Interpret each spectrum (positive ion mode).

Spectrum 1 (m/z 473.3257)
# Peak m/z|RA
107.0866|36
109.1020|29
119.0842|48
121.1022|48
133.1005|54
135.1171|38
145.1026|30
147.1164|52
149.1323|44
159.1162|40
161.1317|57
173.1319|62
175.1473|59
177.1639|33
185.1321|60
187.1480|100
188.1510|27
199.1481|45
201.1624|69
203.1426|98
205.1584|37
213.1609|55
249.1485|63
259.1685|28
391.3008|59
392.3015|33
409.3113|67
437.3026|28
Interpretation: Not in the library, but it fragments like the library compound (C=C(C)C1CCC2(C(=O)O)CCC3(C)C(CCC4C5(C)CCC(=O)C(C)(C)C5C(O)CC43C)C12) offset by +1.9793 = +O -CH2. 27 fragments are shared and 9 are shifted. That gives C29H44O5 ([M+H]+). Treat the relationship as a lead only. tR 320 s.
Peaks: 109.1020 C8H13+; 133.1005 C10H13+; 135.1171 C10H15+; 147.1164 C11H15+; 149.1323 C11H17+; 159.1162 C12H15+; 161.1317 C12H17+; 173.1319 C13H17+; 175.1473 C13H19+; 177.1639 C13H21+; 185.1321 C14H17+; 187.1480 C14H19+; 199.1481 C15H19+; 201.1624 C15H21+; 203.1426 C14H19O+; 205.1584 C14H21O+; 391.3008 C28H39O+ (CH6O4 lost); 409.3113 C28H41O2+ (CH2O2 + H2O lost); 437.3026 C29H41O3+ (2 H2O lost)

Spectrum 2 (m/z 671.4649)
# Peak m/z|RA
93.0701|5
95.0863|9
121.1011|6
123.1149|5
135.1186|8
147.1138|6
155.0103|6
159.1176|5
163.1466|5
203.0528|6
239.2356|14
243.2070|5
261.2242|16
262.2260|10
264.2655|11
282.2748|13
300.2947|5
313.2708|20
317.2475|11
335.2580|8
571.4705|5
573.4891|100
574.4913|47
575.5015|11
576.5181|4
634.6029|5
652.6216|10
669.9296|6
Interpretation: C37H68O8P+; most likely C37H67O8P as [M+H]+. No structure assigned. Likely class: Glycerophospholipids. Confidence 0.95. tR 628 s.
Peaks: 93.0701 C7H9+; 95.0863 C7H11+; 121.1011 C9H13+; 155.0103 C3H8O5P+; 159.1176 C12H15+; 239.2356 C16H31O+; 317.2475 C21H33O2+; 335.2580 C21H35O3+; 571.4705 C37H63O4+ (H5O4P lost); 573.4891 C37H65O4+ (H3PO4 lost); 575.5015 C37H67O4+ (HO4P lost)

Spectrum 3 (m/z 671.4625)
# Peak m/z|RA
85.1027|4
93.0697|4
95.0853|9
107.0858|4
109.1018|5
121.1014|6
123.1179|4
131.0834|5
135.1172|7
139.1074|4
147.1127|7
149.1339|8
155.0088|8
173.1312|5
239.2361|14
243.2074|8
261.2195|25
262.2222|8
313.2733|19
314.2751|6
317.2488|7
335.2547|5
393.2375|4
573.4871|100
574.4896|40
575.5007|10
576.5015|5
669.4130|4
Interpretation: C37H68O8P+; most likely C37H67O8P as [M+H]+. No structure assigned. Likely class: Glycerophospholipids. Confidence 0.97. tR 597 s.
Peaks: 93.0697 C7H9+; 95.0853 C7H11+; 109.1018 C8H13+; 121.1014 C9H13+; 135.1172 C10H15+; 173.1312 C13H17+; 239.2361 C16H31O+; 261.2195 C18H29O+; 313.2733 C19H37O3+; 317.2488 C21H33O2+; 573.4871 C37H65O4+ (H3PO4 lost); 575.5007 C37H67O4+ (HO4P lost)

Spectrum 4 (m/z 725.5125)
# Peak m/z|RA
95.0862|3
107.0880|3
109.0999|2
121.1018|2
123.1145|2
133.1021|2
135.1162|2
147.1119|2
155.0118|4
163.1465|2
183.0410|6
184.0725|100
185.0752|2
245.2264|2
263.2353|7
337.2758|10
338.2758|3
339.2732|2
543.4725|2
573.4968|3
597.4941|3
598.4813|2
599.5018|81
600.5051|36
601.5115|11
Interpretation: No annotation. tR 522 s.

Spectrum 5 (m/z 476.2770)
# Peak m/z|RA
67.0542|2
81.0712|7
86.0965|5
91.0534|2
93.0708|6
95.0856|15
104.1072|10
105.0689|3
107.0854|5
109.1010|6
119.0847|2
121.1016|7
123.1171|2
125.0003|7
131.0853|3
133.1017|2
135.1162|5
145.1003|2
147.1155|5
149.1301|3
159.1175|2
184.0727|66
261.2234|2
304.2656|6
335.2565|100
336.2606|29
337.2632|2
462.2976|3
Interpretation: The ion is C23H43NO7P+. Likely class: Glycerophospholipids. Confidence 1.00. tR 384 s.
Peaks: 86.0965 C5H12N+; 95.0856 C7H11+; 104.1072 C5H14NO+; 107.0854 C8H11+; 109.1010 C8H13+; 121.1016 C9H13+; 125.0003 C2H6O4P+; 135.1162 C10H15+; 184.0727 C5H15NO4P+; 335.2565 C21H35O3+ (C2H8NO4P lost)

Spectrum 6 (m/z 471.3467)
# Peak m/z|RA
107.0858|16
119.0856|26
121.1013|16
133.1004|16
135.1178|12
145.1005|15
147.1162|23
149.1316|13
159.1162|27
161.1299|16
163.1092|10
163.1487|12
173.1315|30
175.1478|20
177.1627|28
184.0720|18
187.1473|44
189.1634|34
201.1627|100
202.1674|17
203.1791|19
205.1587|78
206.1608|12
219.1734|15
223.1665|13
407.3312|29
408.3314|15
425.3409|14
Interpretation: The ion is C30H47O4+. Likely class: Prenol lipids. Confidence 1.00. tR 379 s.
Structure candidates, most likely first: euscaphic acid, CC1CCC2(C(=O)O)CCC3(C)C(=CCC4C5(C)CC(O)C(O)C(C)(C)C5CCC43C)C2C1(C)O as [M+H-H2O]+, p=0.30; Goreishic acid I, CC1=C2C3=CCC4C5(C)CC(O)C(O)C(C)(C)C5CCC4(C)C3(C)CCC2(C(=O)O)CCC1C as [M+H]+, p=0.04; 3-Oxopomolic acid, CC1CCC2(C(=O)O)CCC3(C)C(=CCC4C5(C)CCC(=O)C(C)(C)C5CCC43C)C2C1(C)O as [M+H]+, p=0.03; something else, p=0.63
Peaks: 107.0858 C8H11+; 119.0856 C9H11+; 121.1013 C9H13+; 133.1004 C10H13+; 145.1005 C11H13+; 147.1162 C11H15+; 149.1316 C11H17+; 159.1162 C12H15+; 163.1487 C12H19+; 173.1315 C13H17+; 175.1478 C13H19+; 177.1627 C13H21+; 184.0720 C9H12O4+•; 187.1473 C14H19+; 189.1634 C14H21+; 201.1627 C15H21+; 203.1791 C15H23+; 205.1587 C14H21O+; 219.1734 C15H23O+; 407.3312 C29H43O+ (CH2O2 + H2O lost); 425.3409 C29H45O2+ (CH2O2 lost)

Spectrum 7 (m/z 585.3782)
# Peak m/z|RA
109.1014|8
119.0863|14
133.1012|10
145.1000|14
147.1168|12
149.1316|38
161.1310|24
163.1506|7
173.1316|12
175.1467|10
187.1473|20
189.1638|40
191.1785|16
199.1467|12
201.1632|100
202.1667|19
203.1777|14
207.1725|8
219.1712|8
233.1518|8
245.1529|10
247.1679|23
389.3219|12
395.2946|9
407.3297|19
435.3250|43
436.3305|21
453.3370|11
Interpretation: The ion is C35H53O7+. Confidence 0.94. tR 337 s.
Peaks: 109.1014 C8H13+; 119.0863 C9H11+; 133.1012 C10H13+; 147.1168 C11H15+; 149.1316 C11H17+; 173.1316 C13H17+; 187.1473 C14H19+; 189.1638 C14H21+; 191.1785 C14H23+; 199.1467 C15H19+; 201.1632 C15H21+; 245.1529 C16H21O2+; 247.1679 C16H23O2+; 389.3219 C29H41+ (C6H12O7 lost); 395.2946 C27H39O2+ (C8H14O5 lost); 407.3297 C29H43O+ (C6H10O6 lost); 435.3250 C30H43O2+ (C5H10O5 lost); 453.3370 C30H45O3+ (C5H8O4 lost)

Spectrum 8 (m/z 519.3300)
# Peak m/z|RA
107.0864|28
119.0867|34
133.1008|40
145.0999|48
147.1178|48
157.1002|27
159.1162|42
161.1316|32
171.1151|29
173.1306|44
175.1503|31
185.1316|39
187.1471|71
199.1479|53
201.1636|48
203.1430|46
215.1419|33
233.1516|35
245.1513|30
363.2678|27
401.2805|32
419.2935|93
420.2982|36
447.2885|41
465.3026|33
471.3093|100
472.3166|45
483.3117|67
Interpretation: C30H47O7+; most likely C30H46O7 as [M+H]+. No structure assigned. Confidence 0.92. tR 315 s.
Peaks: 107.0864 C8H11+; 133.1008 C10H13+; 157.1002 C12H13+; 159.1162 C12H15+; 161.1316 C12H17+; 185.1316 C14H17+; 187.1471 C14H19+; 199.1479 C15H19+; 201.1636 C15H21+; 203.1430 C14H19O+; 215.1419 C15H19O+; 419.2935 C29H39O2+ (CH8O5 lost); 447.2885 C30H39O3+ (H8O4 lost); 471.3093 C29H43O5+ (CH4O2 lost); 472.3166 C29H44O5+•; 483.3117 C30H43O5+ (2 H2O lost)

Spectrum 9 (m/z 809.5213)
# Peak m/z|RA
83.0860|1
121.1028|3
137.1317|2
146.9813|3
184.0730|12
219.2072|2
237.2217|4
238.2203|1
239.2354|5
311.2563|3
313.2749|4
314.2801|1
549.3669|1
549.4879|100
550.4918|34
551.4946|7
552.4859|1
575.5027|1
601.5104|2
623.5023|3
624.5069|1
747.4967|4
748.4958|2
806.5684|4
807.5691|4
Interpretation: C41H78O13P+; most likely C41H77O13P as [M+H]+. No structure assigned. Likely class: Glycerophospholipids. Confidence 0.91. tR 584 s.
Peaks: 184.0730 C9H12O4+•; 237.2217 C16H29O+; 239.2354 C16H31O+; 549.4879 C35H65O4+

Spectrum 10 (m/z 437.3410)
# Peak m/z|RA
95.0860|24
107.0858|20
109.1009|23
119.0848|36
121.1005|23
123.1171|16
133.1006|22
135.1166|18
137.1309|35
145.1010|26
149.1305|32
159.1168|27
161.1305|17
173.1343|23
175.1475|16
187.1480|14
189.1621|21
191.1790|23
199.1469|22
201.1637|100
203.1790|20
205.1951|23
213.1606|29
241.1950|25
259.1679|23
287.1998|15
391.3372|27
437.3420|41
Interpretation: The ion is C30H45O2+. Likely class: Prenol lipids. Confidence 1.00. tR 375 s.
Peaks: 95.0860 C7H11+; 107.0858 C8H11+; 109.1009 C8H13+; 119.0848 C9H11+; 121.1005 C9H13+; 123.1171 C9H15+; 133.1006 C10H13+; 135.1166 C10H15+; 145.1010 C11H13+; 159.1168 C12H15+; 175.1475 C13H19+; 187.1480 C14H19+; 191.1790 C14H23+; 199.1469 C15H19+; 201.1637 C15H21+; 203.1790 C15H23+; 205.1951 C15H25+; 241.1950 C18H25+ (C12H20O2 lost); 259.1679 C17H23O2+ (C13H22 lost); 287.1998 C19H27O2+ (C11H18 lost); 391.3372 C29H43+ (CH2O2 lost); 437.3420 C30H45O2+ precursor

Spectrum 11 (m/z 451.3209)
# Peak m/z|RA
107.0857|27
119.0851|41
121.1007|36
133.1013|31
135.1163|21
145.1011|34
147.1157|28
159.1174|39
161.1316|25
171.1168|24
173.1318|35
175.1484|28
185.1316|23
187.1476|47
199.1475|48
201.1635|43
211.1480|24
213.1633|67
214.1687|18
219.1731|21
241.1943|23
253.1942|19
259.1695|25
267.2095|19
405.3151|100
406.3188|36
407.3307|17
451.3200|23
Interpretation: The ion is C30H43O3+. Likely class: Prenol lipids. Confidence 1.00. tR 351 s.
Peaks: 107.0857 C8H11+; 119.0851 C9H11+; 121.1007 C9H13+; 133.1013 C10H13+; 135.1163 C10H15+; 145.1011 C11H13+; 147.1157 C11H15+; 159.1174 C12H15+; 161.1316 C12H17+; 171.1168 C13H15+; 173.1318 C13H17+; 175.1484 C13H19+; 185.1316 C14H17+; 187.1476 C14H19+; 199.1475 C15H19+; 201.1635 C15H21+; 211.1480 C16H19+; 213.1633 C16H21+; 219.1731 C15H23O+; 241.1943 C18H25+; 253.1942 C19H25+ (C11H18O3 lost); 259.1695 C17H23O2+ (C13H20O lost); 267.2095 C20H27+ (C10H16O3 lost); 405.3151 C29H41O+ (CH2O2 lost); 407.3307 C29H43O+ (CO2 lost); 451.3200 C30H43O3+ precursor

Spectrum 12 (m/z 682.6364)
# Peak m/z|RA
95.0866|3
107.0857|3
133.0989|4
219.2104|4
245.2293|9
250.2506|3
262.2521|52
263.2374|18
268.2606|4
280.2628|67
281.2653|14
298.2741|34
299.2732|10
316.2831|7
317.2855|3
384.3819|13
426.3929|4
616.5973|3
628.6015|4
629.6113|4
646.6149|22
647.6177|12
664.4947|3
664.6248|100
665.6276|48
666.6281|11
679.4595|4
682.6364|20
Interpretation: C42H84NO5+; most likely C42H83NO5 as [M+H]+. No structure assigned. Likely class: Sphingolipids. Confidence 0.99. tR 607 s.
Peaks: 219.2104 C16H27+; 262.2521 C18H32N+; 263.2374 C18H31O+; 280.2628 C18H34NO+; 298.2741 C18H36NO2+; 299.2732 C22H35+; 316.2831 C18H38NO3+; 384.3819 C24H50NO2+; 426.3929 C26H52NO3+; 628.6015 C42H78NO2+ (3 H2O lost); 646.6149 C42H80NO3+ (2 H2O lost); 664.6248 C42H82NO4+ (H2O lost); 682.6364 C42H84NO5+ precursor

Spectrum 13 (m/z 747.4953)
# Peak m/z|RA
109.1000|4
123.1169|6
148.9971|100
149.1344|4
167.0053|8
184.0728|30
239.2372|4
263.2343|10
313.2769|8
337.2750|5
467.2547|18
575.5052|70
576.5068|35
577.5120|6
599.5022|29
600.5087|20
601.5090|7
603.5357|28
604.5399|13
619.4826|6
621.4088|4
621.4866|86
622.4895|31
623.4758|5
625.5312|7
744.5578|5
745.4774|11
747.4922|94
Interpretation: Unassigned. tR 623 s.

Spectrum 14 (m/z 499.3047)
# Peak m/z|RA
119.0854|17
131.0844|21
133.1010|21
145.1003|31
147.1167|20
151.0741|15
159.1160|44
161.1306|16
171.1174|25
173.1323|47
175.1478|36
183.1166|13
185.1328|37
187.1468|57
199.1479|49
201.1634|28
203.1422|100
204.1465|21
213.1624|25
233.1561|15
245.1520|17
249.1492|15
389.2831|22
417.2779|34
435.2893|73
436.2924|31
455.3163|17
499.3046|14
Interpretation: The ion is C30H43O6+. Confidence 1.00. tR 311 s.
Peaks: 119.0854 C9H11+; 131.0844 C10H11+; 133.1010 C10H13+; 145.1003 C11H13+; 147.1167 C11H15+; 159.1160 C12H15+; 171.1174 C13H15+; 173.1323 C13H17+; 175.1478 C13H19+; 183.1166 C14H15+; 185.1328 C14H17+; 187.1468 C14H19+; 199.1479 C15H19+; 201.1634 C15H21+; 203.1422 C14H19O+; 213.1624 C16H21+; 245.1520 C16H21O2+; 249.1492 C15H21O3+; 389.2831 C28H37O+ (C2H6O5 lost); 417.2779 C29H37O2+ (CH6O4 lost); 435.2893 C29H39O3+ (CH2O2 + H2O lost); 455.3163 C29H43O4+ (CO2 lost); 499.3046 C30H43O6+ precursor

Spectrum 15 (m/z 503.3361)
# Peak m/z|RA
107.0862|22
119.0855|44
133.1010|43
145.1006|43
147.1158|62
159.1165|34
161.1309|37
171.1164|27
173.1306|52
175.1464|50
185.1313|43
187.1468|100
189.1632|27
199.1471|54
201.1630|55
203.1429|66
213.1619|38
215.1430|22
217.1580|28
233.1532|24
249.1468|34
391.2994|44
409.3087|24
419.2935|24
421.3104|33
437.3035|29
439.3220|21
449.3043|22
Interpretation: C30H47O6+; most likely C30H46O6 as [M+H]+. No structure assigned. Confidence 0.93. tR 339 s.
Peaks: 107.0862 C8H11+; 119.0855 C9H11+; 133.1010 C10H13+; 145.1006 C11H13+; 147.1158 C11H15+; 159.1165 C12H15+; 171.1164 C13H15+; 185.1313 C14H17+; 187.1468 C14H19+; 189.1632 C14H21+; 199.1471 C15H19+; 201.1630 C15H21+; 203.1429 C14H19O+; 215.1430 C15H19O+; 217.1580 C15H21O+; 233.1532 C15H21O2+; 249.1468 C15H21O3+; 391.2994 C28H39O+ (C2H8O5 lost); 409.3087 C28H41O2+ (C2H6O4 lost); 419.2935 C29H39O2+ (CH8O4 lost); 421.3104 C29H41O2+ (CH6O4 lost); 437.3035 C29H41O3+ (CH6O3 lost); 439.3220 C29H43O3+ (CH2O2 + H2O lost); 449.3043 C30H41O3+ (3 H2O lost)

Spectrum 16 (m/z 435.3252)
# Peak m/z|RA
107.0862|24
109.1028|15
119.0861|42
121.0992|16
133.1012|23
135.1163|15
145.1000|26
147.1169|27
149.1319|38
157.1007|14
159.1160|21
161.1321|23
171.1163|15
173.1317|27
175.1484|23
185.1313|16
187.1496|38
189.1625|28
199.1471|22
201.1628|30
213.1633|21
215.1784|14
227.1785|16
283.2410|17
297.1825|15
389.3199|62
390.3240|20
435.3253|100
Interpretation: The ion is C30H43O2+. Likely class: Prenol lipids. Confidence 0.98. tR 369 s.
Peaks: 107.0862 C8H11+; 119.0861 C9H11+; 133.1012 C10H13+; 135.1163 C10H15+; 145.1000 C11H13+; 147.1169 C11H15+; 149.1319 C11H17+; 157.1007 C12H13+; 159.1160 C12H15+; 161.1321 C12H17+; 171.1163 C13H15+; 173.1317 C13H17+; 175.1484 C13H19+; 185.1313 C14H17+; 189.1625 C14H21+; 199.1471 C15H19+; 201.1628 C15H21+; 213.1633 C16H21+; 215.1784 C16H23+; 227.1785 C17H23+; 283.2410 C21H31+ (C9H12O2 lost); 389.3199 C29H41+ (CH2O2 lost); 435.3253 C30H43O2+ precursor

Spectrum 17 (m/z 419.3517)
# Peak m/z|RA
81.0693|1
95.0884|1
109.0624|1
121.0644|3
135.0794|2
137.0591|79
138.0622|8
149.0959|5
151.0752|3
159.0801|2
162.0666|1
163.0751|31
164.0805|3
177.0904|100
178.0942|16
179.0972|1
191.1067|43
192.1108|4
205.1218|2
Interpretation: C27H47O3+; most likely C27H46O3 as [M+H]+. No structure assigned. Likely class: Prenol lipids. Confidence 0.97. tR 539 s.
Structure candidates for C27H46O3 [M+H]+, most likely first: Cc1cc(O)cc2c1OC(C)(CCCC(C)CCCC(C)CCCC(C)CO)CC2, p=0.49; something else, p=0.51
Peaks: 137.0591 C8H9O2+; 149.0959 C10H13O+; 163.0751 C10H11O2+; 177.0904 C11H13O2+; 191.1067 C12H15O2+

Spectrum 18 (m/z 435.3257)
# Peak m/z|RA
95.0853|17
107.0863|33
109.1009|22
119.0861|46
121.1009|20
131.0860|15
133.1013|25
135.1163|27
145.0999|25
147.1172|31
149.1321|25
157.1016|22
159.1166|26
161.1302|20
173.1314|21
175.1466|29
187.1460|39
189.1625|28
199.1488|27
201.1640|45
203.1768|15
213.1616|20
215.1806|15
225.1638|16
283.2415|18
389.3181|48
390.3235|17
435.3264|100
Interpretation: The ion is C30H43O2+. Likely class: Prenol lipids. Confidence 0.99. tR 336 s.
Peaks: 95.0853 C7H11+; 107.0863 C8H11+; 109.1009 C8H13+; 119.0861 C9H11+; 121.1009 C9H13+; 131.0860 C10H11+; 133.1013 C10H13+; 135.1163 C10H15+; 147.1172 C11H15+; 149.1321 C11H17+; 157.1016 C12H13+; 159.1166 C12H15+; 173.1314 C13H17+; 189.1625 C14H21+; 199.1488 C15H19+; 201.1640 C15H21+; 215.1806 C16H23+; 225.1638 C17H21+; 283.2415 C21H31+ (C9H12O2 lost); 389.3181 C29H41+ (CH2O2 lost); 435.3264 C30H43O2+ precursor

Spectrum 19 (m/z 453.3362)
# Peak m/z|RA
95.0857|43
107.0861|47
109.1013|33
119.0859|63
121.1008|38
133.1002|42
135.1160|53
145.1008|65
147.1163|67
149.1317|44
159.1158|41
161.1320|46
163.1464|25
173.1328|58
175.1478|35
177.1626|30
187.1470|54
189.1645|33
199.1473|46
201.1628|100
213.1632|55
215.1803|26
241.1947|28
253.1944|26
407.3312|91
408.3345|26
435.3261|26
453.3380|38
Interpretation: The ion is C30H45O3+. Likely class: Prenol lipids. Confidence 1.00. tR 336 s.
Peaks: 95.0857 C7H11+; 107.0861 C8H11+; 109.1013 C8H13+; 119.0859 C9H11+; 121.1008 C9H13+; 133.1002 C10H13+; 135.1160 C10H15+; 145.1008 C11H13+; 147.1163 C11H15+; 149.1317 C11H17+; 159.1158 C12H15+; 161.1320 C12H17+; 173.1328 C13H17+; 175.1478 C13H19+; 177.1626 C13H21+; 187.1470 C14H19+; 189.1645 C14H21+; 199.1473 C15H19+; 201.1628 C15H21+; 213.1632 C16H21+; 215.1803 C16H23+; 241.1947 C18H25+; 253.1944 C19H25+; 407.3312 C29H43O+ (CH2O2 lost); 435.3261 C30H43O2+ (H2O lost); 453.3380 C30H45O3+ precursor

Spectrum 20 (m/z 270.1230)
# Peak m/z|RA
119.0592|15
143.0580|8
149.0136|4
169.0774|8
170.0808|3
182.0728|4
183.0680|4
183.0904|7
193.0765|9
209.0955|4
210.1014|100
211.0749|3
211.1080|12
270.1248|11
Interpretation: C15H16N3O2+; most likely C15H15N3O2 as [M+H]+. No structure assigned. Confidence 0.86. tR 387 s.
Peaks: 119.0592 C7H7N2+ (C8H9NO2 lost); 183.0904 C12H11N2+ (C3H5NO2 lost); 193.0765 C13H9N2+ (C2H7NO2 lost); 210.1014 C13H12N3+ (C2H4O2 lost); 270.1248 C15H16N3O2+ precursor

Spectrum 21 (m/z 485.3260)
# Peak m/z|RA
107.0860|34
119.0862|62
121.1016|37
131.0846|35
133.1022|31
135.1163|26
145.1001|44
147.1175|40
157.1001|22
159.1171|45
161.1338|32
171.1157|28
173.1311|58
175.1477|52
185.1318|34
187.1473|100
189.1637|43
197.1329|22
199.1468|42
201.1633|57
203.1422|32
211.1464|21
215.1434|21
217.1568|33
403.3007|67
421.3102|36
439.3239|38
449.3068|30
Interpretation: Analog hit: ilexgeninA | CC1CCC2(C(=O)O)CCC3(C)C(=CCC4C5(C)CCC(O)C(C)(C(=O)O)C5CCC43C)C2C1(C)O | [M+H]+ | delta -18.0106 | -H2O. 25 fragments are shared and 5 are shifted. Ion formula C30H45O5+. The scaffold is a hypothesis. tR 344 s.
Peaks: 107.0860 C8H11+; 119.0862 C9H11+; 121.1016 C9H13+; 131.0846 C10H11+; 135.1163 C10H15+; 145.1001 C11H13+; 147.1175 C11H15+; 157.1001 C12H13+; 159.1171 C12H15+; 171.1157 C13H15+; 175.1477 C13H19+; 185.1318 C14H17+; 187.1473 C14H19+; 189.1637 C14H21+; 199.1468 C15H19+; 201.1633 C15H21+; 203.1422 C14H19O+; 403.3007 C29H39O+ (CH6O4 lost); 421.3102 C29H41O2+ (CH2O2 + H2O lost); 449.3068 C30H41O3+ (2 H2O lost)

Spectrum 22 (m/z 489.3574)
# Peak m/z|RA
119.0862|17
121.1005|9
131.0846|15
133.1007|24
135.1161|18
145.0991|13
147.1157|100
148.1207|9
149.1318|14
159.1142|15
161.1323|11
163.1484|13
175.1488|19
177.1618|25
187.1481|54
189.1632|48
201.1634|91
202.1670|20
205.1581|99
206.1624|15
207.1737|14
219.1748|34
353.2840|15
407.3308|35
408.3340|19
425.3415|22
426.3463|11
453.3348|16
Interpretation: euscaphic acid, C30H48O5, [M+H]+, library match (level 2). SMILES CC1CCC2(C(=O)O)CCC3(C)C(=CCC4C5(C)CC(O)C(O)C(C)(C)C5CCC43C)C2C1(C)O Alternative with the same formula: arjunic acid (CC1(C)CCC2(C(=O)O)CCC3(C)C(=CCC4C5(C)CC(O)C(O)C(C)(C)C5CCC43C)C2C1O). tR 377 s.
Peaks: 119.0862 C9H11+; 121.1005 C9H13+; 131.0846 C10H11+; 133.1007 C10H13+; 135.1161 C10H15+; 147.1157 C11H15+; 149.1318 C11H17+; 161.1323 C12H17+; 175.1488 C13H19+; 187.1481 C14H19+; 189.1632 C14H21+; 201.1634 C15H21+; 205.1581 C14H21O+; 207.1737 C14H23O+; 219.1748 C15H23O+; 407.3308 C29H43O+ (CH6O4 lost); 425.3415 C29H45O2+ (CH2O2 + H2O lost)

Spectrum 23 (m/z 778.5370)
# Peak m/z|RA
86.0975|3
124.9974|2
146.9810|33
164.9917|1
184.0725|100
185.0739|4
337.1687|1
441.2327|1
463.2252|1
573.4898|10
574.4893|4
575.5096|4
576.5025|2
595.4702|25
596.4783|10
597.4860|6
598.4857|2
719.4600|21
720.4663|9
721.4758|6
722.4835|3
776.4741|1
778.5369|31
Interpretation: [M+H]+ of PC 36:6, C44H76NO8P. Confidence 0.99. tR 571 s.
Peaks: 184.0725 C5H15NO4P+; 719.4600 C41H68O8P+ (C3H9N lost); 721.4758 C41H70O8P+ (C3H7N lost); 778.5369 C44H77NO8P+ precursor

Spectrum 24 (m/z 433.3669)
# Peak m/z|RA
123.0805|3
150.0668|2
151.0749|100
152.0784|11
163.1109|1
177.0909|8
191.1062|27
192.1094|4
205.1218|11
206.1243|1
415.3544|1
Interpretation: C28H49O3+; most likely C28H48O3 as [M+H]+. No structure assigned. Likely class: Prenol lipids. Confidence 0.96. tR 555 s.
Structure candidates for C28H48O3 [M+H]+, most likely first: 13'-Hydroxy-gamma-tocopherol, Cc1c(O)cc2c(c1C)OC(C)(CCCC(C)CCCC(C)CCCC(C)CO)CC2, p=0.30; Cc1cc(O)c(C)c2c1OC(C)(CCCC(C)CCCC(C)CCCC(C)CO)CC2 (in silico), p=0.04; something else, p=0.66
Peaks: 151.0749 C9H11O2+; 177.0909 C11H13O2+; 191.1062 C12H15O2+; 205.1218 C13H17O2+

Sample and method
Source given for the study: food metagenome
Instrument: maXis
This injection: material: Blackberries_raw; extract: ethanol-water (19:1); food category: food_source_plant; method: C18 reverse phase UHPLC, ESI positive, Bruker maXis impact HD; setting: solid material, frozen
Project: GFOP - Food - Beverage - Data set 1
